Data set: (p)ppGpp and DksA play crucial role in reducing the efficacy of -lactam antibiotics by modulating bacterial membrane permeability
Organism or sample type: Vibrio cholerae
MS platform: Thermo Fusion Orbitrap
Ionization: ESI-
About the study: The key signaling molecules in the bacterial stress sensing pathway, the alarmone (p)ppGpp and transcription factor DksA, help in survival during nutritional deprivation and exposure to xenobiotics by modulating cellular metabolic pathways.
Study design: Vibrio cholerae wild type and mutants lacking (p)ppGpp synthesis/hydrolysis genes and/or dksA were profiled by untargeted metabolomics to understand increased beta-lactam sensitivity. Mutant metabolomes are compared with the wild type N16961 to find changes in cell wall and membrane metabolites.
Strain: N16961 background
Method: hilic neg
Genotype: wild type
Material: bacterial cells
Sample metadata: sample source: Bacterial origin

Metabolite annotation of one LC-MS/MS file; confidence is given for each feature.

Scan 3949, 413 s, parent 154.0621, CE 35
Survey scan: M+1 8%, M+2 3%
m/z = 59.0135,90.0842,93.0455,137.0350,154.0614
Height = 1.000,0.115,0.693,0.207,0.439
label = C2H3O2- acetate or sugar cross-ring ion,-,C5H5N2- (CH3NO2 lost),C6H5N2O2- (NH3 lost),C6H8N3O2- (precursor)
Call: histidine, NC(Cc1c[nH]cn1)C(=O)O; C6H9N3O2, [M-H]-. No standard was run. Class: Carboxylic acids and derivatives.
Candidates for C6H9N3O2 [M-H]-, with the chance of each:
  0.93 histidine, NC(Cc1c[nH]cn1)C(=O)O
  0.07 other

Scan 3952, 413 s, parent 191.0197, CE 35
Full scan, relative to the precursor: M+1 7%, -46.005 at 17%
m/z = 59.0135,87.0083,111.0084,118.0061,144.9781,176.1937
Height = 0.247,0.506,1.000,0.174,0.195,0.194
label = C2H3O2-,C3H3O3-,C5H3O3- (CH4O4 lost),-,C4HO6- (C2H6O lost),-
Call: Composition C6H7O7-; not identified further.

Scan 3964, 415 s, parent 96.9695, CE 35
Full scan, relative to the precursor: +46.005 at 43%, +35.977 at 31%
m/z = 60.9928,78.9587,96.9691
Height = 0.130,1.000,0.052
label = -,O3P- (H2O lost),H2O4P- (precursor)
Call: Composition H2O4P-; not identified further. May be an in-source fragment.

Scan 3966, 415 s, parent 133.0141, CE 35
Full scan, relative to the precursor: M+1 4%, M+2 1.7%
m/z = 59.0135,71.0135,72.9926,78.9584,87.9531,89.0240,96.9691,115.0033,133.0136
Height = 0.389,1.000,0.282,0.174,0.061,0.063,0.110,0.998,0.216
label = C2H3O2- acetate or sugar cross-ring ion,C3H3O2- (CH2O3 lost),C2HO3- (C2H4O2 lost),-,-,C3H5O3- (CO2 lost),-,C4H3O4- (H2O lost),C4H5O5- (precursor)
Call: Malic acid, C4H6O5, [M-H]-, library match (level 2). SMILES O=C(O)CC(O)C(=O)O. Belongs to Organic acids and derivatives / Hydroxy acids and derivatives.

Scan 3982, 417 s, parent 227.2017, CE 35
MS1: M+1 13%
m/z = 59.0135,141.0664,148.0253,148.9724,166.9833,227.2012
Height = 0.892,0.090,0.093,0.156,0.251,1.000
label = C2H3O2-,-,-,-,-,C14H27O2- (precursor)
Call: Likely formula C14H28O2 ([M-H]-, ion C14H27O2-). Class: Fatty Acyls.
Candidates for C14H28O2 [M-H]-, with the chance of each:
  0.11 Dodecyl acetate, CCCCCCCCCCCCOC(C)=O
  0.10 Myristic acid, CCCCCCCCCCCCCC(=O)O
  0.79 other

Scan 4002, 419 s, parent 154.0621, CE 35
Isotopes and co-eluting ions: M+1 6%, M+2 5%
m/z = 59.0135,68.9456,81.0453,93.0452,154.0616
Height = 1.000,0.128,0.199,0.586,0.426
label = C2H3O2- (C4H5N3 lost),-,C4H5N2- (C2H3NO2 lost),C5H5N2- (CH3NO2 lost),C6H8N3O2- (precursor)
Call: Likely formula C6H9N3O2 ([M-H]-, ion C6H8N3O2-).
Candidates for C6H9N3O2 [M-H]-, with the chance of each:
  0.32 histidine, NC(Cc1c[nH]cn1)C(=O)O
  0.04 (5-hydroxypent-3-yn-2-ylideneamino)urea, CC(C#CCO)=NNC(N)=O
  0.64 other

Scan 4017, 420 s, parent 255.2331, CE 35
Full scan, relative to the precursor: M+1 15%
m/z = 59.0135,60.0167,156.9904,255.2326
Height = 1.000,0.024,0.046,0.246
label = C2H3O2-,-,-,C16H31O2- (precursor)
Call: Likely formula C16H32O2 ([M-H]-, ion C16H31O2-). Class: Fatty Acyls.
Candidates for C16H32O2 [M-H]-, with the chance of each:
  0.30 Palmitic acid, CCCCCCCCCCCCCCCC(=O)O
  0.07 Tetradecyl acetate, CCCCCCCCCCCCCCOC(C)=O
  0.63 other

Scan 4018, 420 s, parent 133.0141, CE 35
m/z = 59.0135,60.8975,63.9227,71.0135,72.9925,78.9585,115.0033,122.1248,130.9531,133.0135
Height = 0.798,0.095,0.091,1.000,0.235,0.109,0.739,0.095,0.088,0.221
label = C2H3O2- (C2H2O3 lost),-,-,C3H3O2- (CH2O3 lost),C2HO3- (C2H4O2 lost),-,C4H3O4- (H2O lost),-,-,C4H5O5- (precursor)
Call: Composition C4H5O5-; not identified further.

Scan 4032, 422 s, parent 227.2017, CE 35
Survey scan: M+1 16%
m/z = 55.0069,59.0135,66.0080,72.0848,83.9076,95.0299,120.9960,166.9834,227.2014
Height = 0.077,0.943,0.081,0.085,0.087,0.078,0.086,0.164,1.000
label = -,C2H3O2-,-,-,-,-,-,-,C14H27O2- (precursor)
Call: Likely formula C14H28O2 ([M-H]-, ion C14H27O2-).
Candidates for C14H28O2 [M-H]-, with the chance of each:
  0.25 Dodecyl acetate, CCCCCCCCCCCCOC(C)=O
  0.75 other

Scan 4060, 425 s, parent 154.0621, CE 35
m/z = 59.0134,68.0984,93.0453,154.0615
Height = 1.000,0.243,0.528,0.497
label = C2H3O2- (C4H5N3 lost),-,C5H5N2- (CH3NO2 lost),C6H8N3O2- (precursor)
Call: Likely formula C6H9N3O2 ([M-H]-, ion C6H8N3O2-).
Candidates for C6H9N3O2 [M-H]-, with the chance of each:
  0.26 histidine, NC(Cc1c[nH]cn1)C(=O)O
  0.74 other

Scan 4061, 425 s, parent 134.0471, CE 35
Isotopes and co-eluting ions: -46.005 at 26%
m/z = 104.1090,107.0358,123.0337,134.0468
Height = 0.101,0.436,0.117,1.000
label = -,C4H3N4- (HCN lost),-,C5H4N5- (precursor)
Call: Composition C5H4N5-; not identified further.

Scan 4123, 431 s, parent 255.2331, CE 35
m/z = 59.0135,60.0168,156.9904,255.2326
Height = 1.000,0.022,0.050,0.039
label = C2H3O2-,-,-,C16H31O2- (precursor)
Call: Likely formula C16H32O2 ([M-H]-, ion C16H31O2-). Class: Fatty Acyls.
Candidates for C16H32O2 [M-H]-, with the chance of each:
  0.30 Palmitic acid, CCCCCCCCCCCCCCCC(=O)O
  0.07 Tetradecyl acetate, CCCCCCCCCCCCCCOC(C)=O
  0.63 other

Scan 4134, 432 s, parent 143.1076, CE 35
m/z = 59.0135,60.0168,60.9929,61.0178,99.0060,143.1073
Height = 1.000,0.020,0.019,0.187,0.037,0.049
label = C2H3O2- (C6H12 lost),-,-,-,-,C8H15O2- (precursor)
Call: Likely formula C8H16O2 ([M-H]-, ion C8H15O2-).
Candidates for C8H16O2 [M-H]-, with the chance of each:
  0.26 Hexyl acetate, CCCCCCOC(C)=O
  0.74 other

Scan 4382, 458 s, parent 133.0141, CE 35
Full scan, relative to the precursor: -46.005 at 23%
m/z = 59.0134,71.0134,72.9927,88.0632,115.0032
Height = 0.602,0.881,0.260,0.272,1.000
label = C2H3O2- (C2H2O3 lost),C3H3O2- (CH2O3 lost),C2HO3- (C2H4O2 lost),-,C4H3O4- (H2O lost)
Call: Composition C4H5O5-; not identified further.

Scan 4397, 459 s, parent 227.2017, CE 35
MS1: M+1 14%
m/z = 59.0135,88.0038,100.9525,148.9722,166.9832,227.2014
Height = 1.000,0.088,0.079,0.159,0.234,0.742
label = C2H3O2-,-,-,-,-,C14H27O2- (precursor)
Call: Likely formula C14H28O2 ([M-H]-, ion C14H27O2-). Class: Fatty Acyls.
Candidates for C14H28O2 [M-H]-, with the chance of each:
  0.11 Dodecyl acetate, CCCCCCCCCCCCOC(C)=O
  0.10 Myristic acid, CCCCCCCCCCCCCC(=O)O
  0.79 other

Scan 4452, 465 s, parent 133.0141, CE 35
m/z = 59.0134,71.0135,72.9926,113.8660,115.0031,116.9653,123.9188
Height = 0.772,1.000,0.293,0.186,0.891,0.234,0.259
label = C2H3O2- (C2H2O3 lost),C3H3O2- (CH2O3 lost),C2HO3- (C2H4O2 lost),-,C4H3O4- (H2O lost),-,-
Call: Composition C4H5O5-; not identified further.

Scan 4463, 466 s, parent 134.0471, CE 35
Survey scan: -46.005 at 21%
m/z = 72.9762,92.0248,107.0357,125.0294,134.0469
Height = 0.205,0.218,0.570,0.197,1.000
label = -,C4H2N3- (CH2N2 lost),C4H3N4- (HCN lost),-,C5H4N5- (precursor)
Call: Composition C5H4N5-; not identified further.

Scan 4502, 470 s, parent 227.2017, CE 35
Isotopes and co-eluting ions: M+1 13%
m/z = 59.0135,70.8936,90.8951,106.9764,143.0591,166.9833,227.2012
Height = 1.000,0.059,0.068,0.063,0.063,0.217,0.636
label = C2H3O2-,-,-,-,-,-,C14H27O2- (precursor)
Call: Likely formula C14H28O2 ([M-H]-, ion C14H27O2-).
Candidates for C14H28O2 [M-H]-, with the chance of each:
  0.22 Dodecyl acetate, CCCCCCCCCCCCOC(C)=O
  0.78 other

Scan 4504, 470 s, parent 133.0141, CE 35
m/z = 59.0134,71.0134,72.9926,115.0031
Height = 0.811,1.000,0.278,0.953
label = C2H3O2- (C2H2O3 lost),C3H3O2- (CH2O3 lost),C2HO3- (C2H4O2 lost),C4H3O4- (H2O lost)
Call: Composition C4H5O5-; not identified further.

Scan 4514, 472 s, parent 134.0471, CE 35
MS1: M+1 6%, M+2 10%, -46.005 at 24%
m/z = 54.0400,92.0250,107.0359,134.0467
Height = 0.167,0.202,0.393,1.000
label = -,C4H2N3- (CH2N2 lost),C4H3N4- (HCN lost),C5H4N5- (precursor)
Call: Composition C5H4N5-; not identified further.

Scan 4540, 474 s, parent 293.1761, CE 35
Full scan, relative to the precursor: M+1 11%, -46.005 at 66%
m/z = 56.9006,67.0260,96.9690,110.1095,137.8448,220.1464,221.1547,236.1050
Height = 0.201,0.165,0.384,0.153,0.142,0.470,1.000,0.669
label = -,-,-,-,-,C14H20O2-•,C14H21O2- (C3H4O2 lost),C13H16O4-•
Call: Composition C17H25O4-; not identified further.

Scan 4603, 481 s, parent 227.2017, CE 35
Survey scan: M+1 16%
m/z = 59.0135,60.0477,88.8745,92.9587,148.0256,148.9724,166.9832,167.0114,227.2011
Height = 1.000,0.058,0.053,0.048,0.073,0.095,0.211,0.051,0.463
label = C2H3O2-,-,-,-,-,-,-,-,C14H27O2- (precursor)
Call: Likely formula C14H28O2 ([M-H]-, ion C14H27O2-). Class: Fatty Acyls.
Candidates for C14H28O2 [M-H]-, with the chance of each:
  0.11 Dodecyl acetate, CCCCCCCCCCCCOC(C)=O
  0.10 Myristic acid, CCCCCCCCCCCCCC(=O)O
  0.79 other

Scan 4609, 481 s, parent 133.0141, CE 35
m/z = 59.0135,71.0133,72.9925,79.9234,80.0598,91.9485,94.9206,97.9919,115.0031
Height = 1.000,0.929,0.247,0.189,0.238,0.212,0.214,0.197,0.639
label = C2H3O2- (C2H2O3 lost),C3H3O2- (CH2O3 lost),C2HO3- (C2H4O2 lost),-,-,-,-,-,C4H3O4- (H2O lost)
Call: Composition C4H5O5-; not identified further.

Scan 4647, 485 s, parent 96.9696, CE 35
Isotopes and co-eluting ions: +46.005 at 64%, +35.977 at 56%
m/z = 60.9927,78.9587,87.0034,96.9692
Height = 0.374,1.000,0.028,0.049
label = -,O3P- (H2O lost),-,H2O4P- (precursor)
Call: Composition H2O4P-; not identified further. May be an in-source fragment.

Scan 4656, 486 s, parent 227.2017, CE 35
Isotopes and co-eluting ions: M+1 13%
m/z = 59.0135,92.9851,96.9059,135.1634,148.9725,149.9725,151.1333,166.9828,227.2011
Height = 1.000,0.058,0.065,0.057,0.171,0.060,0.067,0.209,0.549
label = C2H3O2-,-,-,-,-,-,-,-,C14H27O2- (precursor)
Call: Likely formula C14H28O2 ([M-H]-, ion C14H27O2-). Class: Fatty Acyls.
Candidates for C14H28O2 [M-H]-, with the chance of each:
  0.11 Dodecyl acetate, CCCCCCCCCCCCOC(C)=O
  0.10 Myristic acid, CCCCCCCCCCCCCC(=O)O
  0.79 other
